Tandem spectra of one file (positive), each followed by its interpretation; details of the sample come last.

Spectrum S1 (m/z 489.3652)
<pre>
'70.0655' '32' <C4H8N+>
'72.0811' '33' <C4H10N+>
'84.0445' '14' <C4H6NO+>
'84.0810' '43' <C5H10N+>
'86.0966' '100' <C5H12N+>
'87.1000' '6'
'88.0395' '6' <C3H6NO2+>
'89.0598' '10'
'91.8915' '5'
'101.0711' '11' <C4H9N2O+>
'102.0552' '7' <C4H8NO2+>
'110.0715' '12' <C5H8N3+>
'116.0709' '12' <C5H10NO2+>
'118.0865' '5' <C5H12NO2+>
'120.0811' '11' <C8H10N+>
'129.0663' '7' <C5H9N2O2+>
'129.1025' '28' <C6H13N2O+>
'130.0868' '7' <C6H12NO2+>
'132.1021' '7' <C6H14NO2+>
'133.0865' '5'
'136.0761' '14' <C8H10NO+>
'143.1183' '6' <C7H15N2O+>
'185.1652' '6' <C10H21N2O+>
'199.1811' '5' <C11H23N2O+>
'201.1239' '7' <C9H17N2O3+>
'215.1395' '11' <C10H19N2O3+>
'243.1342' '8' <C11H19N2O4+>
'245.1862' '9' <C12H25N2O3+>
</pre>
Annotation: Composition C24H49N4O6+; not identified further. Confidence 1.00. tR 139 s.
Candidates for C12H24N2O3 [2M+H]+, with the chance of each: Leucylleucine, CC(C)CC(N)C(=O)NC(CC(C)C)C(=O)O: 28% | H-Leu-Ile-OH, CCC(C)C(NC(=O)C(N)CC(C)C)C(=O)O: 10% | H-Ile-Leu-OH, CCC(C)C(N)C(=O)NC(CC(C)C)C(=O)O: 9% | Isoleucylisoleucine, CCC(C)C(N)C(=O)NC(C(=O)O)C(C)CC: 6% | none of these: 47%

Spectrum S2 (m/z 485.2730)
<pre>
'70.0655' '100' <C4H8N+>
'72.0811' '23' <C4H10N+>
'74.0604' '5' <C3H8NO+>
'84.0446' '12' <C4H6NO+>
'84.0809' '28' <C5H10N+>
'86.0966' '51' <C5H12N+>
'101.0712' '8' <C4H9N2O+>
'102.0549' '6' <C4H8NO2+>
'110.0715' '17' <C5H8N3+>
'115.0869' '16' <C5H11N2O+>
'116.0708' '10' <C5H10NO2+>
'120.0812' '13' <C8H10N+>
'127.0867' '6' <C6H11N2O+>
'129.1025' '26' <C6H13N2O+>
'130.0865' '8' <C6H12NO2+>
'136.0761' '11' <C8H10NO+>
'147.1129' '4'
'173.0925' '7' <C7H13N2O3+>
'187.1080' '7' <C8H15N2O3+>
'197.1285' '6' <C10H17N2O2+>
'198.1240' '4'
'201.1239' '7' <C9H17N2O3+>
'215.1391' '6' <C10H19N2O3+>
'226.1190' '24' <C10H16N3O3+>
'242.1503' '6' <C11H20N3O3+>
'243.1337' '9' <C11H19N2O4+>
'243.1450' '4' <C10H19N4O3+>
'357.2128' '13' <C16H29N4O5+ loss of C5H8N2O2>
</pre>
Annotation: C21H37N6O7+; most likely C21H36N6O7 as [M+H]+. No structure assigned. Confidence 0.93. tR 140 s.

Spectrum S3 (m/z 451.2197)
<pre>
'70.0655' '100' <C4H8N+>
'71.0688' '3'
'72.0811' '11' <C4H10N+>
'74.0603' '3'
'84.0445' '2'
'84.0810' '6' <C5H10N+>
'86.0966' '16' <C5H12N+>
'98.0601' '2'
'110.0715' '3'
'116.0709' '9' <C5H10NO2+>
'120.0811' '13' <C8H10N+>
'129.1026' '4' <C6H13N2O+>
'136.0762' '5' <C8H10NO+>
'143.0820' '5' <C6H11N2O2+>
'146.1656' '2'
'161.0922' '3'
'166.0864' '3'
'185.1653' '5' <C10H21N2O+>
'189.0875' '4'
'263.1393' '81' <C14H19N2O3+ loss of C7H12N2O4>
'264.1429' '13'
</pre>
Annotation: C21H31N4O7+; most likely C21H30N4O7 as [M+H]+. No structure assigned. Confidence 0.96. tR 144 s.

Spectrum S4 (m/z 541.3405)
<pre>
'58.0656' '3'
'70.0655' '8' <C4H8N+>
'72.0811' '5' <C4H10N+>
'84.0810' '9' <C5H10N+>
'86.0966' '4'
'98.0966' '8' <C6H12N+>
'100.0758' '4'
'107.0492' '3'
'112.1123' '35' <C7H14N+>
'129.1389' '30' <C7H17N2+>
'130.1424' '2'
'151.0757' '10' <C9H11O2+>
'155.1181' '7' <C8H15N2O+>
'163.0756' '2'
'191.0707' '100' <C11H11O3+>
'192.0741' '11'
'206.1179' '5' <C12H16NO2+>
'231.0977' '3'
'247.1442' '5' <C14H19N2O2+>
'248.1283' '18' <C14H18NO3+>
'249.1318' '2'
'277.1913' '3'
'303.1703' '5' <C17H23N2O3+>
'319.2018' '5' <C18H27N2O3+>
'360.2282' '3'
'362.2442' '6' <C20H32N3O3+ loss of C10H13NO2>
'377.2551' '9' <C20H33N4O3+ loss of C10H12O2>
'541.3401' '25' <precursor>
</pre>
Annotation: C30H45N4O5+; most likely C30H44N4O5 as [M+H]+. No structure assigned. Confidence 0.90. tR 145 s.

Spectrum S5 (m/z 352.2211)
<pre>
'60.0448' '4' <C2H6NO+>
'72.0811' '17' <C4H10N+>
'84.0809' '3'
'86.0966' '4'
'87.0554' '7' <C3H7N2O+>
'114.0916' '7' <C6H12NO+>
'120.0811' '12' <C8H10N+>
'129.1025' '2'
'136.0761' '7' <C8H10NO+>
'140.0686' '5' <C5H11NNaO2+>
'150.0528' '5' <C6H9NNaO2+>
'154.0840' '12' <C6H13NNaO2+ loss of C10H18N2O2>
'159.1130' '100' <C7H15N2O2+ loss of C9H16NNaO2>
'160.1162' '10'
'166.0864' '15' <C9H12NO2+ loss of C7H19N2NaO2>
'187.1082' '22' <C8H15N2O3+ loss of C8H16NNaO>
'193.0976' '3'
'239.1367' '37' <C10H20N2NaO3+ loss of C6H11NO>
'240.1403' '4'
'241.1159' '2'
'352.2209' '80' <precursor>
</pre>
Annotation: C16H31N3NaO4+; most likely C16H31N3O4 as [M+Na]+. No structure assigned. Confidence 0.95. tR 147 s.

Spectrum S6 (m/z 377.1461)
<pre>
'57.0340' '8' <C3H5O+>
'61.0289' '3' <C2H5O2+>
'69.0339' '14' <C4H5O+>
'70.0655' '4'
'71.0131' '3' <C3H3O2+>
'71.0495' '5' <C4H7O+>
'72.0811' '9'
'73.0287' '2' <C3H5O2+>
'75.0443' '4' <C3H7O2+>
'81.0337' '4' <C5H5O+>
'84.0810' '3'
'86.0966' '9'
'99.0442' '9' <C5H7O2+>
'116.0709' '3'
'117.0549' '2' <C5H9O3+>
'120.0810' '3'
'127.0869' '2'
'141.1026' '3'
'169.0974' '3'
'172.0871' '7' <C10H10N3+>
'186.1242' '14'
'200.0824' '3' <C11H10N3O+ loss of C6H11NO5>
'214.1190' '3'
'216.0770' '4' <C11H10N3O2+ loss of C6H11NO4>
'243.0879' '100' <C12H11N4O2+ loss of C5H10O4>
'244.0917' '12'
'359.1353' '5' <C17H19N4O5+ loss of H2O>
'377.1460' '98' <precursor>
</pre>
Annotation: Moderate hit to Riboflavin, Cc1cc2nc3c(O)nc(=O)nc-3n(CC(O)C(O)C(O)CO)c2cc1C; C17H20N4O6 as [M+H]+. The formula is firmer than the structure. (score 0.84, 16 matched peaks). tR 147 s.

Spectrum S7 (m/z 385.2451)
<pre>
'70.0655' '66' <C4H8N+>
'72.0811' '41' <C4H10N+>
'84.0810' '23' <C5H10N+>
'86.0966' '100' <C5H12N+>
'87.0555' '5' <C3H7N2O+>
'110.0716' '8' <C5H8N3+>
'116.0708' '12' <C5H10NO2+>
'120.0811' '36' <C8H10N+>
'121.0844' '4'
'129.1026' '47' <C6H13N2O+>
'130.1230' '5' <C7H16NO+>
'132.1024' '6' <C6H14NO2+>
'136.0761' '5' <C8H10NO+>
'143.1182' '9' <C7H15N2O+>
'157.0974' '6' <C7H13N2O2+>
'157.1338' '9' <C8H17N2O+>
'171.1494' '11' <C9H19N2O+>
'177.1026' '9' <C10H13N2O+>
'185.1291' '6' <C9H17N2O2+>
'189.1238' '4' <C8H17N2O3+ loss of C10H16N2O2>
'199.1451' '5' <C10H19N2O2+ loss of C8H14N2O3>
'203.1397' '7' <C9H19N2O3+ loss of C9H14N2O2>
'207.1133' '19' <C11H15N2O2+ loss of C7H18N2O3>
'208.1168' '13'
'215.1392' '20' <C10H19N2O3+ loss of C8H14N2O2>
'229.1549' '51' <C11H21N2O3+ loss of C7H12N2O2>
'230.1585' '5'
'231.1704' '6' <C11H23N2O3+ loss of C7H10N2O2>
</pre>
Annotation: C18H33N4O5+; most likely C18H32N4O5 as [M+H]+. No structure assigned. Confidence 0.98. tR 150 s.
Candidates for C18H32N4O5 [M+H]+, with the chance of each: CCC(C)C(NC(=O)C(NC(=O)CN)C(C)C)C(=O)N1CCCC1C(=O)O (in silico): 7% | CC(C)CC(NC(=O)C(NC(=O)CN)C(C)C)C(=O)N1CCCC1C(=O)O (in silico): 4% | none of these: 89%

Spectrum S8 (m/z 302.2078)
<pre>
'70.0655' '4' <C4H8N+>
'75.0556' '8'
'86.0966' '55' <C5H12N+>
'87.0999' '3'
'114.0551' '2'
'116.0708' '4' <C5H10NO2+ loss of C9H18N2O2>
'120.0811' '2'
'132.0812' '2'
'132.1023' '15' <C6H14NO2+ loss of C8H14N2O2>
'143.1182' '100' <C7H15N2O+ loss of C7H13NO3>
'144.1215' '8'
'159.0918' '8'
'161.0599' '7'
'164.0707' '3'
'170.0602' '3'
'171.1130' '20'
'180.1022' '6'
'188.0685' '2'
'203.0710' '3'
'221.0812' '6'
'285.1239' '4'
</pre>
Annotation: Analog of ValylIsoleucine (CCC(C)C(NC(=O)C(N)C(C)C)C(=O)O); mass difference +71.0371, +C3H5NO. So [M+H]+ of C14H27N3O4. The link is tentative. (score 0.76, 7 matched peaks). tR 154 s.

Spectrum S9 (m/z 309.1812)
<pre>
'69.0703' '5'
'70.0655' '3' <C4H8N+>
'84.0810' '4' <C5H10N+>
'86.0966' '100' <C5H12N+>
'87.0999' '5'
'120.0811' '5' <C8H10N+ loss of C8H15NO4>
'124.0760' '5'
'136.0761' '21' <C8H10NO+ loss of C8H15NO3>
'137.0601' '6' <C8H9O2+ loss of C8H16N2O2>
'147.0445' '3' <C9H7O2+ loss of C7H18N2O2>
'179.0706' '25' <C10H11O3+ loss of C6H14N2O>
'180.0740' '2'
'188.0709' '2'
'196.0974' '52' <C10H14NO3+ loss of C6H11NO>
'197.1008' '6'
'309.1813' '5' <precursor>
</pre>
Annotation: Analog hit: Ile-Tyr | CCC(C)C(N)C(=O)NC(Cc1ccc(O)cc1)C(=O)O | [M+H]+ | delta +14.0157 | +CH2. That gives C16H24N2O4 ([M+H]+). Likely change: one more CH2 (methylated form or homolog). The link is tentative. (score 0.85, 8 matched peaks). tR 155 s.

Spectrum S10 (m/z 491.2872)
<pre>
'70.0655' '100' <C4H8N+>
'71.0688' '4'
'72.0811' '30' <C4H10N+>
'84.0446' '3'
'84.0809' '13' <C5H10N+>
'86.0966' '54' <C5H12N+>
'87.1000' '3'
'102.0551' '3'
'110.0715' '15' <C5H8N3+>
'116.0710' '4'
'120.0810' '20' <C8H10N+>
'129.1024' '10' <C6H13N2O+>
'136.0762' '11' <C8H10NO+>
'141.0662' '5' <C6H9N2O2+>
'143.1181' '4'
'159.0920' '3'
'169.1338' '3'
'180.1022' '5' <C10H14NO2+>
'182.0813' '3'
'185.1655' '13' <C10H21N2O+>
'197.1286' '3'
'213.1602' '6' <C11H21N2O2+>
'215.1395' '6' <C10H19N2O3+>
'229.1547' '9' <C11H21N2O3+>
'261.0909' '4' <C18H13O2+>
'279.1341' '39' <C14H19N2O4+>
'279.1709' '6' <C15H23N2O3+>
'280.1374' '6'
</pre>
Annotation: C25H39N4O6+; most likely C25H38N4O6 as [M+H]+. No structure assigned. Confidence 0.94. tR 156 s.
Candidates for C25H38N4O6 [M+H]+, with the chance of each: CCC(C)C(N)C(=O)NC(C(=O)N1CCCC1C(=O)NC(Cc1ccc(O)cc1)C(=O)O)C(C)C (in silico): 8% | CCC(C)C(NC(=O)C(N)C(C)C)C(=O)N1CCCC1C(=O)NC(Cc1ccc(O)cc1)C(=O)O (in silico): 3% | none of these: 89%

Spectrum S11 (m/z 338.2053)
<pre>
'55.0547' '1'
'70.0655' '3' <C4H8N+>
'72.0810' '1'
'83.0857' '3' <C6H11+>
'84.0810' '2'
'86.0966' '3' <C5H12N+>
'112.0370' '3' <C3H7NNaO2+>
'116.0707' '3' <C5H10NO2+>
'120.0808' '2'
'126.0916' '6' <C7H12NO+>
'127.0393' '2'
'130.0501' '1'
'136.0760' '2'
'154.0841' '14' <C6H13NNaO2+ loss of C9H16N2O2>
'164.0681' '5' <C7H11NNaO2+ loss of C8H18N2O2>
'181.0977' '5' <C9H13N2O2+ loss of C6H16NNaO2>
'182.0817' '3' <C9H12NO3+ loss of C6H17N2NaO>
'194.1182' '2'
'195.1501' '2'
'196.0974' '27' <C10H14NO3+ loss of C5H15N2NaO>
'197.0814' '7' <C10H13O4+ loss of C5H16N3Na>
'197.1008' '1'
'207.1111' '1'
'225.1211' '61' <C9H18N2NaO3+ loss of C6H11NO>
'226.1248' '5'
'321.1451' '2'
'338.2052' '100' <precursor>
</pre>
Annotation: C15H29N3NaO4+; most likely C15H29N3O4 as [M+Na]+. No structure assigned. Confidence 0.92. tR 157 s.

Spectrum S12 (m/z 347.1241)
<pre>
'72.0811' '21' <C4H10N+>
'84.0810' '14' <C5H10N+>
'86.0966' '100' <C5H12N+>
'87.0999' '18'
'101.0709' '13' <C4H9N2O+>
'120.0810' '12' <C8H10N+>
'132.1023' '21'
'138.0553' '16' <C7H8NO2+>
'143.1182' '56'
'164.0707' '12' <C9H10NO2+ loss of C8H9NO4>
'166.0503' '14' <C8H8NO3+ loss of C9H11NO3>
'171.1129' '23'
'182.0817' '15' <C9H12NO3+ loss of C8H7NO3>
'185.1652' '11'
'187.0905' '13'
'187.1445' '80'
'188.1479' '13'
'208.0608' '19' <C10H10NO4+ loss of C7H9NO2>
'215.1394' '27'
'226.0862' '15' <C14H12NO2+ loss of C3H7NO4>
'240.1020' '14' <C15H14NO2+ loss of C2H5NO4>
'241.0973' '21' <C14H13N2O2+ loss of C3H6O4>
'268.0973' '14' <C16H14NO3+ loss of CH5NO3>
'269.0915' '15'
'284.0919' '28' <C16H14NO4+ loss of CH5NO2>
'287.1024' '22' <C15H15N2O4+ loss of C2H4O2>
'301.1183' '23' <C16H17N2O4+ loss of CH2O2>
'347.1240' '94' <precursor>
</pre>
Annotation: Ion formula probably C17H19N2O6+. Confidence 0.78. tR 158 s.

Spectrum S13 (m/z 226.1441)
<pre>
'55.0548' '17' <C4H7+ loss of C8H13NO3>
'83.0857' '23' <C6H11+ loss of C6H9NO3>
'105.0701' '12' <C8H9+ loss of C4H11NO3>
'107.0857' '19' <C8H11+ loss of C4H9NO3>
'119.0858' '10' <C9H11+ loss of C3H9NO3>
'121.1014' '10' <C9H13+ loss of C3H7NO3>
'124.0760' '12' <C7H10NO+ loss of C5H10O2>
'126.0917' '75' <C7H12NO+ loss of C5H8O2>
'131.0859' '19' <C10H11+ loss of C2H9NO3>
'138.1281' '5' <C9H16N+ loss of C3H4O3>
'140.1074' '5' <C8H14NO+ loss of C4H6O2>
'145.1015' '23' <C11H13+ loss of CH7NO3>
'147.1171' '7' <C11H15+ loss of CH5NO3>
'149.0964' '100' <C10H13O+ loss of C2H7NO2>
'163.1118' '17' <C11H15O+ loss of CH5NO2>
'164.1073' '7' <C10H14NO+ loss of C2H6O2>
'166.1229' '12' <C10H16NO+ loss of C2H4O2>
'167.1069' '85' <C10H15O2+ loss of C2H5NO>
'168.1022' '5' <C9H14NO2+ loss of C3H6O>
'180.1023' '11' <C10H14NO2+ loss of C2H6O>
'191.1071' '19' <C12H15O2+ loss of H2O + NH3>
'192.1026' '6' <C11H14NO2+ loss of CH6O>
'194.1181' '45' <C11H16NO2+ loss of CH4O>
'195.1215' '6'
'208.0971' '7'
'209.1177' '11' <C12H17O3+ loss of NH3>
'209.1289' '8'
'210.1128' '14' <C11H16NO3+ loss of CH4>
</pre>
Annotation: Composition C12H20NO3+; not identified further. Confidence 0.99. tR 159 s.

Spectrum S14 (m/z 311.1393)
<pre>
'70.0655' '10' <C4H8N+>
'84.0809' '18' <C5H10N+>
'86.0965' '12' <C5H12N+>
'107.0493' '36' <C7H7O+>
'110.0716' '9'
'114.0665' '8'
'120.0810' '10' <C8H10N+ loss of C10H9NO3>
'121.0286' '15' <C7H5O2+ loss of C11H14N2O>
'126.0554' '7' <C6H8NO2+ loss of C12H11NO>
'130.0655' '100' <C9H8N+ loss of C9H11NO3>
'131.0689' '11'
'136.0761' '11' <C8H10NO+ loss of C10H9NO2>
'145.0651' '13' <C10H9O+ loss of C8H10N2O2>
'146.0603' '9' <C9H8NO+ loss of C9H11NO2>
'150.0917' '10' <C9H12NO+ loss of C9H7NO2>
'163.0391' '22' <C9H7O3+ loss of C9H12N2>
'177.0890' '7'
'188.0711' '39' <C11H10NO2+ loss of C7H9NO>
'190.0868' '8' <C11H12NO2+ loss of C7H7NO>
'192.1023' '21' <C11H14NO2+ loss of C7H5NO>
'205.0975' '12' <C11H13N2O2+ loss of C7H6O>
'234.0915' '20' <C16H12NO+ loss of C2H7NO2>
'248.1395' '37'
'266.1502' '15'
'280.1658' '30'
'294.1127' '23' <C18H16NO3+ loss of NH3>
'294.1461' '11'
'311.1425' '19' <precursor>
</pre>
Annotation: C18H19N2O3+; most likely C18H18N2O3 as [M+H]+. No structure assigned. Confidence 0.97. tR 160 s.
Candidates for C18H18N2O3 [M+H]+, with the chance of each: O=C(O)C(Cc1c[nH]c2ccccc12)NCc1ccc(O)cc1: 44% | O=C(O)C(Cc1ccc(O)cc1)NCc1c[nH]c2ccccc12: 20% | O=C(O)C(Cc1c[nH]c2ccccc12)NCc1ccccc1O: 6% | none of these: 30%

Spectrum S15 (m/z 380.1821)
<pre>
'70.0654' '3'
'84.0810' '5' <C5H10N+>
'86.0965' '12' <C5H12N+>
'120.0447' '100' <C7H6NO+>
'120.0811' '5' <C8H10N+>
'121.0480' '7'
'126.0917' '6' <C7H12NO+>
'177.0665' '2'
'193.0976' '4' <C10H13N2O2+ loss of C8H13NO4>
'198.1130' '6' <C10H16NO3+ loss of C8H10N2O3>
'219.0766' '7' <C11H11N2O3+ loss of C7H15NO3>
'221.1287' '4' <C12H17N2O2+ loss of C6H9NO4>
'237.0872' '3'
'243.1340' '10' <C11H19N2O4+ loss of C7H7NO2>
'362.1716' '4' <C18H24N3O5+ loss of H2O>
</pre>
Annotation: C18H26N3O6+; most likely C18H25N3O6 as [M+H]+. No structure assigned. Confidence 0.71. tR 160 s.

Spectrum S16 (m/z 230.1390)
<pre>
'55.0548' '12' <C4H7+ loss of C7H13NO4>
'70.0654' '5' <C4H8N+ loss of C7H12O4>
'72.0811' '4' <C4H10N+ loss of C7H10O4>
'83.0857' '19' <C6H11+ loss of C5H9NO4>
'86.0966' '11' <C5H12N+ loss of C6H8O4>
'93.0700' '2'
'97.1014' '5' <C7H13+ loss of C4H7NO4>
'98.0602' '5' <C5H8NO+ loss of C6H12O3>
'107.0856' '2'
'121.1011' '4' <C9H13+ loss of C2H7NO4>
'124.1124' '8' <C8H14N+ loss of C3H6O4>
'126.0916' '40' <C7H12NO+ loss of C4H8O3>
'127.0949' '3'
'128.1072' '6' <C7H14NO+ loss of C4H6O3>
'138.1282' '11' <C9H16N+ loss of C2H4O4>
'144.0810' '6' <C10H10N+ loss of CH10O4>
'145.1339' '13'
'149.0964' '7' <C10H13O+ loss of CH7NO3>
'152.1073' '11' <C9H14NO+ loss of C2H6O3>
'166.1230' '18' <C10H16NO+ loss of CH2O2 + H2O>
'167.1069' '3'
'167.1259' '3'
'194.1181' '100' <C11H16NO2+ loss of 2 H2O>
'195.1215' '12'
'208.9550' '2'
'212.1284' '42' <C11H18NO3+ loss of H2O>
'213.1320' '5'
'230.1389' '7' <precursor>
</pre>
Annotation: C11H20NO4+; most likely C11H19NO4 as [M+H]+. No structure assigned. Confidence 0.86. tR 164 s.

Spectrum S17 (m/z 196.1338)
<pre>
'55.0547' '14' <C4H7+ loss of C7H11NO2>
'81.0701' '3' <C6H9+ loss of C5H9NO2>
'83.0857' '20' <C6H11+ loss of C5H7NO2>
'89.0598' '12'
'93.0701' '5' <C7H9+ loss of C4H9NO2>
'95.0855' '4' <C7H11+ loss of C4H7NO2>
'98.0601' '6' <C5H8NO+ loss of C6H10O>
'99.0635' '3'
'107.0856' '3' <C8H11+ loss of C3H7NO2>
'108.0808' '8' <C7H10N+ loss of C4H8O2>
'124.0760' '3' <C7H10NO+ loss of C4H8O>
'126.0916' '45' <C7H12NO+ loss of C4H6O>
'127.0950' '3'
'131.9511' '4'
'135.1172' '6' <C10H15+ loss of CH3NO2>
'136.0760' '5' <C8H10NO+ loss of C3H8O>
'139.1315' '4'
'149.9617' '4'
'150.1278' '6' <C10H16N+ loss of CH2O2>
'152.1072' '6' <C9H14NO+ loss of C2H4O>
'167.1262' '7'
'168.1384' '10' <C10H18NO+ loss of CO>
'170.1177' '3' <C9H16NO2+ loss of C2H2>
'172.9780' '5'
'178.1230' '29' <C11H16NO+ loss of H2O>
'179.1069' '4' <C11H15O2+ loss of NH3>
'179.1263' '4'
'196.1337' '100' <precursor>
</pre>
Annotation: Composition C11H18NO2+; not identified further. Confidence 0.99. tR 165 s.

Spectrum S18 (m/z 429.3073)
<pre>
'70.0655' '34' <C4H8N+>
'72.0811' '100' <C4H10N+>
'73.0844' '6'
'84.0809' '8' <C5H10N+>
'86.0966' '64' <C5H12N+>
'89.0598' '6'
'110.0714' '6' <C5H8N3+>
'116.0707' '7' <C5H10NO2+>
'120.0811' '8' <C8H10N+>
'123.0531' '6'
'132.1022' '8' <C6H14NO2+>
'136.0761' '51' <C8H10NO+>
'137.0794' '13'
'169.0586' '6'
'171.1494' '30' <C9H19N2O+>
'173.1289' '12' <C8H17N2O2+>
'180.1023' '7' <C10H14NO2+>
'199.1446' '28' <C10H19N2O2+>
'199.1811' '7' <C11H23N2O+>
'201.1240' '9' <C9H17N2O3+>
'229.1548' '13' <C11H21N2O3+>
'231.1703' '24' <C11H23N2O3+ loss of C10H18N2O2>
'235.1442' '17' <C13H19N2O2+ loss of C8H22N2O3>
'236.1371' '5'
'236.1479' '8'
'263.1391' '5'
'282.1428' '17'
'316.1863' '4'
</pre>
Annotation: C21H41N4O5+; most likely C21H40N4O5 as [M+H]+. No structure assigned. Confidence 0.91. tR 166 s.

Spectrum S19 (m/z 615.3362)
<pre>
'70.0654' '100' <C4H8N+>
'71.0688' '4'
'72.0811' '4'
'86.0965' '45' <C5H12N+>
'129.1024' '3'
'136.0761' '5' <C8H10NO+>
'157.0973' '23' <C7H13N2O2+>
'167.0817' '41' <C8H11N2O2+>
'168.0850' '3'
'173.1288' '13' <C8H17N2O2+>
'183.1134' '6' <C9H15N2O2+>
'185.0925' '36' <C8H13N2O3+>
'186.0959' '3'
'201.1239' '32' <C9H17N2O3+>
'202.1273' '3'
'203.1394' '13' <C9H19N2O3+>
'229.1185' '6' <C10H17N2O4+>
'270.1815' '2'
'280.1657' '21' <C14H22N3O3+>
'281.1692' '3'
'290.1716' '3'
'298.1762' '7' <C14H24N3O4+>
'326.1717' '2'
'369.2134' '3'
'387.2240' '37'
'388.2274' '7'
'395.1923' '4'
'413.2026' '3'
</pre>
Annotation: C27H47N6O10+; most likely C27H46N6O10 as [M+H]+. No structure assigned. Confidence 0.99. tR 166 s.

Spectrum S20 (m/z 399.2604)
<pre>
'70.0654' '88' <C4H8N+>
'71.0688' '5'
'72.0811' '9' <C4H10N+>
'83.0857' '3'
'84.0809' '6' <C5H10N+>
'86.0966' '47' <C5H12N+>
'116.0709' '7' <C5H10NO2+>
'120.0811' '6' <C8H10N+>
'126.0917' '5' <C7H12NO+>
'129.1025' '4'
'132.1024' '3'
'143.1182' '23' <C7H15N2O+>
'171.1130' '5' <C8H15N2O2+>
'180.1022' '5' <C10H14NO2+>
'183.1497' '3'
'185.1653' '3'
'229.1548' '100' <C11H21N2O3+ loss of C8H14N2O2>
'230.1583' '14'
'258.1131' '4'
'276.1234' '2'
</pre>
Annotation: C19H35N4O5+; most likely C19H34N4O5 as [M+H]+. No structure assigned. Confidence 0.97. tR 168 s.
Candidates for C19H34N4O5 [M+H]+, with the chance of each: CCC(C)C(NC(=O)CN)C(=O)NC(C(=O)N1CCCC1C(=O)O)C(C)CC (in silico): 7% | CCC(C)C(NC(=O)CN)C(=O)NC(CC(C)C)C(=O)N1CCCC1C(=O)O (in silico): 6% | none of these: 87%

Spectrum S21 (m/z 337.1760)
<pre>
'55.0548' '2'
'83.0857' '4'
'94.0652' '7' <C6H8N+>
'124.0760' '10' <C7H10NO+>
'126.0916' '10' <C7H12NO+>
'136.0761' '13' <C8H10NO+>
'138.0917' '4'
'148.0760' '13' <C9H10NO+ loss of C8H15NO4>
'150.0916' '4'
'152.0708' '4' <C8H10NO2+ loss of C9H15NO3>
'154.0865' '6' <C8H12NO2+ loss of C9H13NO3>
'156.1020' '3'
'164.0707' '100' <C9H10NO2+ loss of C8H15NO3>
'165.0741' '9'
'166.0865' '24' <C9H12NO2+ loss of C8H13NO3>
'167.0898' '3'
'180.0658' '2'
'182.0816' '100' <C9H12NO3+ loss of C8H13NO2>
'183.0850' '9'
'194.0817' '11' <C10H12NO3+ loss of C7H13NO2>
'212.0919' '5' <C10H14NO4+ loss of C7H11NO>
'231.1493' '5' <C14H19N2O+ loss of C3H6O4>
'273.1598' '7' <C16H21N2O2+ loss of CH2O2 + H2O>
'291.1703' '4' <C16H23N2O3+ loss of CH2O2>
'319.1656' '5' <C17H23N2O4+ loss of H2O>
</pre>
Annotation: C17H25N2O5+; most likely C17H24N2O5 as [M+H]+. No structure assigned. Confidence 0.81. tR 178 s.

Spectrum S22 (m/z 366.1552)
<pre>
'70.0655' '4'
'84.0809' '5'
'86.0965' '6'
'93.0700' '4' <C7H9+>
'99.0441' '5' <C5H7O2+>
'100.1121' '39'
'111.0806' '5' <C7H11O+>
'121.0651' '40' <C8H9O+>
'123.0443' '92' <C7H7O2+>
'124.0476' '6'
'126.0918' '6'
'134.0969' '4'
'139.0758' '14' <C8H11O2+>
'149.0600' '100' <C9H9O2+>
'150.0632' '10'
'167.0707' '7' <C9H11O3+ loss of C9H13NO4>
'180.0482' '4'
'180.1024' '12' <C10H14NO2+ loss of C8H10O5>
'192.1025' '4'
'198.0588' '5'
'212.1289' '4' <C11H18NO3+ loss of C7H6O4>
'241.0979' '5'
'242.1021' '4' <C11H16NO5+ loss of C7H8O2>
'255.1132' '15'
'256.1162' '6'
'283.1079' '5'
'301.1187' '11'
'302.1214' '4'
</pre>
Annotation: Composition C18H24NO7+; not identified further. Confidence 0.98. tR 182 s.

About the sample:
Source: Homo sapiens
Instrument: Q Exactive
Study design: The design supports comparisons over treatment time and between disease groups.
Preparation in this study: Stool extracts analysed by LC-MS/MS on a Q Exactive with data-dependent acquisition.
This injection: clinical group: inflammatory bowel disease; time: week 3; material: feces
Dataset: Untargeted Metabolomics Samples UCSD
